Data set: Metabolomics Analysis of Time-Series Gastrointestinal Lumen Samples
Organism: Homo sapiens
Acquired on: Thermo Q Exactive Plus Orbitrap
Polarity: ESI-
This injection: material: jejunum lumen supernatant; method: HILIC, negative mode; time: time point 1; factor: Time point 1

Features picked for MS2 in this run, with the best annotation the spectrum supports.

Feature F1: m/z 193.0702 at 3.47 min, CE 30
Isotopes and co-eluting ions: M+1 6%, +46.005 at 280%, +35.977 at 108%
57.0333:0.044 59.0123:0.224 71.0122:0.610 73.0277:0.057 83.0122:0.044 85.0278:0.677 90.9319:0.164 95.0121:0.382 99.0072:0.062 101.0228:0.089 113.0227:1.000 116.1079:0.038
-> Composition C7H13O6-; not identified further. Class: Organooxygen compounds.
Fragment ions: 113.0227 C5H5O3- | 101.0228 C4H5O3- | 99.0072 C4H3O3- | 95.0121 C5H3O2- | 85.0278 C4H5O2- | 83.0122 C4H3O2- | 73.0277 C3H5O2- | 71.0122 C3H3O2- | 59.0123 C2H3O2- | 57.0333 C3H5O-

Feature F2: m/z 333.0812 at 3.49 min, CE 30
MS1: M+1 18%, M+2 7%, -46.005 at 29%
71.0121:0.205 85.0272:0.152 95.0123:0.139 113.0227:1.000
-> Composition C13H17O10-; not identified further. Class: Organooxygen compounds.
Fragment ions: 113.0227 C5H5O3- | 95.0123 C5H3O2- | 71.0121 C3H3O2-

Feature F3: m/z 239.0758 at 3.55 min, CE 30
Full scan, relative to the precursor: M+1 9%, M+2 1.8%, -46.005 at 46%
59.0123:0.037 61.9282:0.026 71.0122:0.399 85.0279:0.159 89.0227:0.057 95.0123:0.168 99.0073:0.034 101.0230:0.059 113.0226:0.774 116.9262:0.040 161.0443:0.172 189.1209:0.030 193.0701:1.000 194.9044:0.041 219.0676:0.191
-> Composition C8H15O8-; not identified further. Class: Organooxygen compounds.
Fragment ions: 193.0701 C7H13O6- | 161.0443 C6H9O5- | 113.0226 C5H5O3- | 101.0230 C4H5O3- | 95.0123 C5H3O2- | 89.0227 C3H5O3- | 85.0279 C4H5O2- | 71.0122 C3H3O2-

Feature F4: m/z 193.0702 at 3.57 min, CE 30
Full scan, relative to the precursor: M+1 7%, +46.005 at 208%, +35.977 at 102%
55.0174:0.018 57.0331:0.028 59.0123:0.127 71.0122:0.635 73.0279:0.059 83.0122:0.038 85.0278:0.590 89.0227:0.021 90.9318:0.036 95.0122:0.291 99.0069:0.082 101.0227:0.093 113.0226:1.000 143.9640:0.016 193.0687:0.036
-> Composition C7H13O6-; not identified further. Class: Organooxygen compounds.
Fragment ions: 193.0687 precursor | 113.0226 C5H5O3- | 101.0227 C4H5O3- | 99.0069 C4H3O3- | 95.0122 C5H3O2- | 85.0278 C4H5O2- | 73.0279 C3H5O2- | 71.0122 C3H3O2- | 59.0123 C2H3O2-

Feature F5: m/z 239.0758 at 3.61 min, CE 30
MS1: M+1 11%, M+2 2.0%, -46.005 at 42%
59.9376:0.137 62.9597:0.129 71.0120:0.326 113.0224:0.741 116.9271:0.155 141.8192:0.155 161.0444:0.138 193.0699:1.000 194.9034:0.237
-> Composition C8H15O8-; not identified further. Class: Organooxygen compounds.
Fragment ions: 193.0699 C7H13O6- | 161.0444 C6H9O5- | 113.0224 C5H5O3-

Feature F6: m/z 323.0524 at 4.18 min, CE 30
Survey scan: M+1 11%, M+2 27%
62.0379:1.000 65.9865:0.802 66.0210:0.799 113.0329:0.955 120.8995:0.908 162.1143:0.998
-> No annotation.

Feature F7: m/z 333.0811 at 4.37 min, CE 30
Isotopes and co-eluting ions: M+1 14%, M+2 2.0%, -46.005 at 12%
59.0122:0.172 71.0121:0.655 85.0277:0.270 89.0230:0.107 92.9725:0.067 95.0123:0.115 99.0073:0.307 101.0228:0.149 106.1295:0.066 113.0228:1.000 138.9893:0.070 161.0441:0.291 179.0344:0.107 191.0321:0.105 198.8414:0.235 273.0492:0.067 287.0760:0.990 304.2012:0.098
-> Composition C13H17O10-; not identified further.
Fragment ions: 287.0760 C12H15O8- | 191.0321 C10H7O4- | 161.0441 C6H9O5- | 113.0228 C5H5O3- | 101.0228 C4H5O3- | 99.0073 C4H3O3- | 95.0123 C5H3O2- | 89.0230 C3H5O3- | 85.0277 C4H5O2- | 71.0121 C3H3O2- | 59.0122 C2H3O2-

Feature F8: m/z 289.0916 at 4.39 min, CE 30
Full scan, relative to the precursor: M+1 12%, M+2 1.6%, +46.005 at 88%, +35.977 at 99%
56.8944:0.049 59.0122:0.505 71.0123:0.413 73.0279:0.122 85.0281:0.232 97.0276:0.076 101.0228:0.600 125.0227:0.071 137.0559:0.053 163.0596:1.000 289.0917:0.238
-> Likely formula C12H18O8 ([M-H]-, ion C12H17O8-).
Fragment ions: 289.0917 precursor | 163.0596 C6H11O5- | 125.0227 C6H5O3- | 101.0228 C4H5O3- | 97.0276 C5H5O2- | 85.0281 C4H5O2- | 73.0279 C3H5O2- | 71.0123 C3H3O2- | 59.0122 C2H3O2-

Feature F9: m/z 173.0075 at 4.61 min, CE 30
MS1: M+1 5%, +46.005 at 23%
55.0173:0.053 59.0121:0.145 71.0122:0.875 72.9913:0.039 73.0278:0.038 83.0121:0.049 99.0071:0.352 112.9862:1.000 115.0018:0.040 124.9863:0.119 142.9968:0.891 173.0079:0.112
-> [M-H]-, C6H6O6, O=C1OC(C(O)CO)C(=O)C1=O, Dehydroascorbic acid [level 2]. Compound class: Lactones.
Fragment ions: 173.0079 precursor | 142.9968 C5H3O5- | 115.0018 C4H3O4- | 112.9862 C4HO4- (piece *C1OC(=O)C(=O)C1=O) | 99.0071 C4H3O3- | 83.0121 C4H3O2- | 73.0278 C3H5O2- | 72.9913 C2HO3- | 71.0122 C3H3O2-

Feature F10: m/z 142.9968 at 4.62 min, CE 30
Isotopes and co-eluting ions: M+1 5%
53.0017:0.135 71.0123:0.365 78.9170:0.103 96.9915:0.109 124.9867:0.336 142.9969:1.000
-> Composition C5H3O5-; not identified further.
Fragment ions: 142.9969 precursor | 96.9915 C4HO3- | 71.0123 C3H3O2- | 53.0017 C3HO-

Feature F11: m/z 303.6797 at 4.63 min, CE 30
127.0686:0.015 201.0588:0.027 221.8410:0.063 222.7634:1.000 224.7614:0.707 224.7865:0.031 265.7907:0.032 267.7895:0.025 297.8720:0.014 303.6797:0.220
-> Unknown.

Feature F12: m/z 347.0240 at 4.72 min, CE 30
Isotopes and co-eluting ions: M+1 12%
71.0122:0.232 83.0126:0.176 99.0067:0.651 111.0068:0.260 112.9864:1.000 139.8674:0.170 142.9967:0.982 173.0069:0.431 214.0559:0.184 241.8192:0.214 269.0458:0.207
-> Composition C12H11O12-; not identified further.
Fragment ions: 173.0069 C6H5O6- | 142.9967 C5H3O5- | 112.9864 C4HO4- | 111.0068 C5H3O3- | 99.0067 C4H3O3- | 83.0126 C4H3O2- | 71.0122 C3H3O2-

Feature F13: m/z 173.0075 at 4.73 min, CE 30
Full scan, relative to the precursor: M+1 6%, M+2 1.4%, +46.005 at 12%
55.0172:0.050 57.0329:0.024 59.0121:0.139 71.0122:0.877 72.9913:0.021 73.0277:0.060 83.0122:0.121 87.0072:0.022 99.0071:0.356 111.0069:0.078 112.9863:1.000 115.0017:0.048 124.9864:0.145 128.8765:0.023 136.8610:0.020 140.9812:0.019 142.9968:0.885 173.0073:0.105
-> Dehydroascorbic acid, C6H6O6, [M-H]-, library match (level 2). SMILES O=C1OC(C(O)CO)C(=O)C1=O A positional isomer or stereoisomer could give the same spectrum.
Fragment ions: 173.0073 precursor | 142.9968 C5H3O5- | 115.0017 C4H3O4- | 112.9863 C4HO4- (piece *C1OC(=O)C(=O)C1=O) | 111.0069 C5H3O3- | 99.0071 C4H3O3- | 87.0072 C3H3O3- | 83.0122 C4H3O2- | 73.0277 C3H5O2- | 72.9913 C2HO3- | 71.0122 C3H3O2- | 57.0329 C3H5O-

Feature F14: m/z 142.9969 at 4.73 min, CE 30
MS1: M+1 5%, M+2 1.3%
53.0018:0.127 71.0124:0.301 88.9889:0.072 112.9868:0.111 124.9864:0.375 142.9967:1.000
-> Composition C5H3O5-; not identified further.
Fragment ions: 142.9967 precursor | 112.9868 C4HO4- | 71.0124 C3H3O2- | 53.0018 C3HO-

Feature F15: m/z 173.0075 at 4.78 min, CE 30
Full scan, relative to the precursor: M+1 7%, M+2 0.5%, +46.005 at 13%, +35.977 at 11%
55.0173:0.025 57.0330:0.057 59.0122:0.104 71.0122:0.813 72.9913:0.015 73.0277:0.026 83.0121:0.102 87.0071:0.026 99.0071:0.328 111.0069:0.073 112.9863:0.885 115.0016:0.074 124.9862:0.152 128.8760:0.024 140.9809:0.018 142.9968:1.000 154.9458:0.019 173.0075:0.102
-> Level 2: Dehydroascorbic acid | C6H6O6 | [M-H]- | O=C1OC(C(O)CO)C(=O)C1=O. Class: Organoheterocyclic compounds > Lactones.
Fragment ions: 173.0075 precursor | 142.9968 C5H3O5- | 115.0016 C4H3O4- | 112.9863 C4HO4- (piece *C1OC(=O)C(=O)C1=O) | 111.0069 C5H3O3- | 99.0071 C4H3O3- | 87.0071 C3H3O3- | 83.0121 C4H3O2- | 73.0277 C3H5O2- | 72.9913 C2HO3- | 71.0122 C3H3O2- | 59.0122 C2H3O2- acetate or sugar cross-ring ion | 57.0330 C3H5O-

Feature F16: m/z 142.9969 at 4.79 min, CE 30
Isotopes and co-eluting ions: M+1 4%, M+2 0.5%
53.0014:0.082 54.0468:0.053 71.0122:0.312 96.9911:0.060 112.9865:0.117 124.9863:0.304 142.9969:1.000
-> Composition C5H3O5-; not identified further.
Fragment ions: 142.9969 precursor | 112.9865 C4HO4- | 96.9911 C4HO3- | 71.0122 C3H3O2-

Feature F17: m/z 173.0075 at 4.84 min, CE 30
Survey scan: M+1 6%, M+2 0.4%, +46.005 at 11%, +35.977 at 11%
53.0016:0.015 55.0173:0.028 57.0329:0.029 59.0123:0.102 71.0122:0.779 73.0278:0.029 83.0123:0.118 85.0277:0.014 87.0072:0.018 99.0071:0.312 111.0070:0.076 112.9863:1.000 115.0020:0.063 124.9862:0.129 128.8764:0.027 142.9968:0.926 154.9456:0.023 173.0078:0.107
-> Neutral formula C6H6O6 ([M-H]-); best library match Dehydroascorbic acid, SMILES O=C1OC(C(O)CO)C(=O)C1=O. Belongs to Lactones.
Fragment ions: 173.0078 precursor | 142.9968 C5H3O5- | 115.0020 C4H3O4- | 112.9863 C4HO4- (piece *C1OC(=O)C(=O)C1=O) | 111.0070 C5H3O3- | 99.0071 C4H3O3- | 87.0072 C3H3O3- | 85.0277 C4H5O2- | 83.0123 C4H3O2- | 73.0278 C3H5O2- | 71.0122 C3H3O2- | 59.0123 C2H3O2- acetate or sugar cross-ring ion | 57.0329 C3H5O-

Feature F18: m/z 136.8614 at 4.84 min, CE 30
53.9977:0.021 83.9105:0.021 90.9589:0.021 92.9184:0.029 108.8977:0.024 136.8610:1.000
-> No confident match or formula.

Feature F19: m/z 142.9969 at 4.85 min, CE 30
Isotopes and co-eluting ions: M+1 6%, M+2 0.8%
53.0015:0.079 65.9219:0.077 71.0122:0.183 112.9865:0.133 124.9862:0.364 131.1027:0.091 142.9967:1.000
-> Composition C5H3O5-; not identified further.
Fragment ions: 142.9967 precursor | 112.9865 C4HO4- | 71.0122 C3H3O2-

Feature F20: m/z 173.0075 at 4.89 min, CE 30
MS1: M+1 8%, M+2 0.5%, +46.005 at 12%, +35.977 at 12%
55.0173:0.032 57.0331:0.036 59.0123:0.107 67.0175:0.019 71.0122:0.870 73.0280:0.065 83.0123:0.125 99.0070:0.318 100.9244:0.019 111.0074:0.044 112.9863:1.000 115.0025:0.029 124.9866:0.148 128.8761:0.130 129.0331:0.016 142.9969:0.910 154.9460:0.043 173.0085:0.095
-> [M-H]- of Dehydroascorbic acid (C6H6O6); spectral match. O=C1OC(C(O)CO)C(=O)C1=O.
Fragment ions: 173.0085 precursor | 142.9969 C5H3O5- | 115.0025 C4H3O4- | 112.9863 C4HO4- (piece *C1OC(=O)C(=O)C1=O) | 111.0074 C5H3O3- | 99.0070 C4H3O3- | 83.0123 C4H3O2- | 73.0280 C3H5O2- | 71.0122 C3H3O2- | 67.0175 C4H3O- | 59.0123 C2H3O2- acetate or sugar cross-ring ion | 57.0331 C3H5O- | 55.0173 C3H3O-

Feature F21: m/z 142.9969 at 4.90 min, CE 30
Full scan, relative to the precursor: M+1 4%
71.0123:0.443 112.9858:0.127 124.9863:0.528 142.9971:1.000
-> Composition C5H3O5-; not identified further.
Fragment ions: 142.9971 precursor | 112.9858 C4HO4- | 71.0123 C3H3O2-

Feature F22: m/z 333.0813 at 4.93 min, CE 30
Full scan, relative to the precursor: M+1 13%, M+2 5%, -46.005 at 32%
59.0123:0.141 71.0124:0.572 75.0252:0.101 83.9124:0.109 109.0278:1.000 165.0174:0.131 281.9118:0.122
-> Best ion formula, uncertain: C13H17O10-.
Fragment ions: 165.0174 C8H5O4- | 109.0278 C6H5O2- | 71.0124 C3H3O2- | 59.0123 C2H3O2-

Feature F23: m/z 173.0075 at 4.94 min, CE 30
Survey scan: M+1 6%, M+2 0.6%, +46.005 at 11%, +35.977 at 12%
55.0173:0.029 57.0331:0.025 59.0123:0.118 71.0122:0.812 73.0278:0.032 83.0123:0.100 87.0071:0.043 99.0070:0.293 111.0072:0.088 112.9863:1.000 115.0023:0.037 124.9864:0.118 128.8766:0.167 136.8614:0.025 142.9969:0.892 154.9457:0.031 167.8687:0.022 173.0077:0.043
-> Putatively Dehydroascorbic acid (C6H6O6, [M-H]-): O=C1OC(C(O)CO)C(=O)C1=O.
Fragment ions: 173.0077 precursor | 142.9969 C5H3O5- | 115.0023 C4H3O4- | 112.9863 C4HO4- (piece *C1OC(=O)C(=O)C1=O) | 111.0072 C5H3O3- | 99.0070 C4H3O3- | 87.0071 C3H3O3- | 83.0123 C4H3O2- | 73.0278 C3H5O2- | 71.0122 C3H3O2- | 59.0123 C2H3O2- acetate or sugar cross-ring ion | 57.0331 C3H5O- | 55.0173 C3H3O-

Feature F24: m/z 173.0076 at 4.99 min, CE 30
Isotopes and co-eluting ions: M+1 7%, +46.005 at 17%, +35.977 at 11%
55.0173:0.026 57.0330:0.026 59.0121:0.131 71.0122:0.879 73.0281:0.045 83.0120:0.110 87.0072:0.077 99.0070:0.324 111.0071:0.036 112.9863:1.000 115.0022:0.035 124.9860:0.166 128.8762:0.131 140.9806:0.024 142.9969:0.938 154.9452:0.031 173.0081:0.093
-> C6H6O6, seen as [M-H]-. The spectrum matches Dehydroascorbic acid, O=C1OC(C(O)CO)C(=O)C1=O (MSI level 2).
Fragment ions: 173.0081 precursor | 142.9969 C5H3O5- | 115.0022 C4H3O4- | 112.9863 C4HO4- (piece *C1OC(=O)C(=O)C1=O) | 111.0071 C5H3O3- | 99.0070 C4H3O3- | 87.0072 C3H3O3- | 83.0120 C4H3O2- | 73.0281 C3H5O2- | 71.0122 C3H3O2- | 57.0330 C3H5O-

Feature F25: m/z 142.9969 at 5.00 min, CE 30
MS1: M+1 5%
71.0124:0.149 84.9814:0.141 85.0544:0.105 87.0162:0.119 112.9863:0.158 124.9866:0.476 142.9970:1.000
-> Composition C5H3O5-; not identified further.
Fragment ions: 142.9970 precursor | 112.9863 C4HO4- | 71.0124 C3H3O2-

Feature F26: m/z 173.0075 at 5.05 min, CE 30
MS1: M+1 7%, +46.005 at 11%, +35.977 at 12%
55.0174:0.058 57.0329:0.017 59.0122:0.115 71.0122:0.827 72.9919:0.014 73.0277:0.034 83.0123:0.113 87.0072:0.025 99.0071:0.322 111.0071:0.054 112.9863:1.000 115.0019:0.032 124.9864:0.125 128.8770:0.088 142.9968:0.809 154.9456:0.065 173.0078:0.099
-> [M-H]-, C6H6O6, O1C(=O)C(=O)C(=O)C1C(O)CO, Dehydroascorbic acid [level 2]. Belongs to Organoheterocyclic compounds > Lactones.
Fragment ions: 173.0078 precursor | 142.9968 C5H3O5- | 115.0019 C4H3O4- | 112.9863 C4HO4- (piece *C1OC(=O)C(=O)C1=O) | 111.0071 C5H3O3- | 99.0071 C4H3O3- | 87.0072 C3H3O3- | 83.0123 C4H3O2- | 73.0277 C3H5O2- | 72.9919 C2HO3- | 71.0122 C3H3O2- | 59.0122 C2H3O2- acetate or sugar cross-ring ion | 57.0329 C3H5O- | 55.0174 C3H3O-

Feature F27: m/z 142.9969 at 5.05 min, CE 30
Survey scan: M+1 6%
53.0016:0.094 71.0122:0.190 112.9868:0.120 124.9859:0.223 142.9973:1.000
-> Composition C5H3O5-; not identified further.
Fragment ions: 142.9973 precursor | 112.9868 C4HO4- | 71.0122 C3H3O2-

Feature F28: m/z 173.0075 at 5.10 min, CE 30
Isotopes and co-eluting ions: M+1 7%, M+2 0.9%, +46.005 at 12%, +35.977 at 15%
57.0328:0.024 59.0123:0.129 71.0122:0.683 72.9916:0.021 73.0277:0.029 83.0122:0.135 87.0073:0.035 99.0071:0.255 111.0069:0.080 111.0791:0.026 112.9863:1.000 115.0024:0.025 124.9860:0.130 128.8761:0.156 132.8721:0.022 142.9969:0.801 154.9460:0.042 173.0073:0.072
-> Dehydroascorbic acid, C6H6O6, [M-H]-, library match (level 2). SMILES O=C1OC(C(O)CO)C(=O)C1=O. Compound class: Lactones.
Fragment ions: 173.0073 precursor | 142.9969 C5H3O5- | 115.0024 C4H3O4- | 112.9863 C4HO4- (piece *C1OC(=O)C(=O)C1=O) | 111.0069 C5H3O3- | 99.0071 C4H3O3- | 87.0073 C3H3O3- | 83.0122 C4H3O2- | 73.0277 C3H5O2- | 72.9916 C2HO3- | 71.0122 C3H3O2- | 59.0123 C2H3O2- acetate or sugar cross-ring ion

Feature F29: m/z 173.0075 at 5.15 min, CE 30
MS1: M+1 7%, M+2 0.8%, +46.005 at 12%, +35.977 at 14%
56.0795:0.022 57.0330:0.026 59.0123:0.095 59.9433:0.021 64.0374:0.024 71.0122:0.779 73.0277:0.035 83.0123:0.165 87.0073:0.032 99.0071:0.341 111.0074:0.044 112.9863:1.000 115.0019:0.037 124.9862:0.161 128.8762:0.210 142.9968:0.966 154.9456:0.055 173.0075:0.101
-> Level 2: Dehydroascorbic acid | C6H6O6 | [M-H]- | O=C1OC(C(O)CO)C(=O)C1=O.
Fragment ions: 173.0075 precursor | 142.9968 C5H3O5- | 115.0019 C4H3O4- | 112.9863 C4HO4- (piece *C1OC(=O)C(=O)C1=O) | 111.0074 C5H3O3- | 99.0071 C4H3O3- | 87.0073 C3H3O3- | 83.0123 C4H3O2- | 73.0277 C3H5O2- | 71.0122 C3H3O2- | 59.0123 C2H3O2- acetate or sugar cross-ring ion | 57.0330 C3H5O-
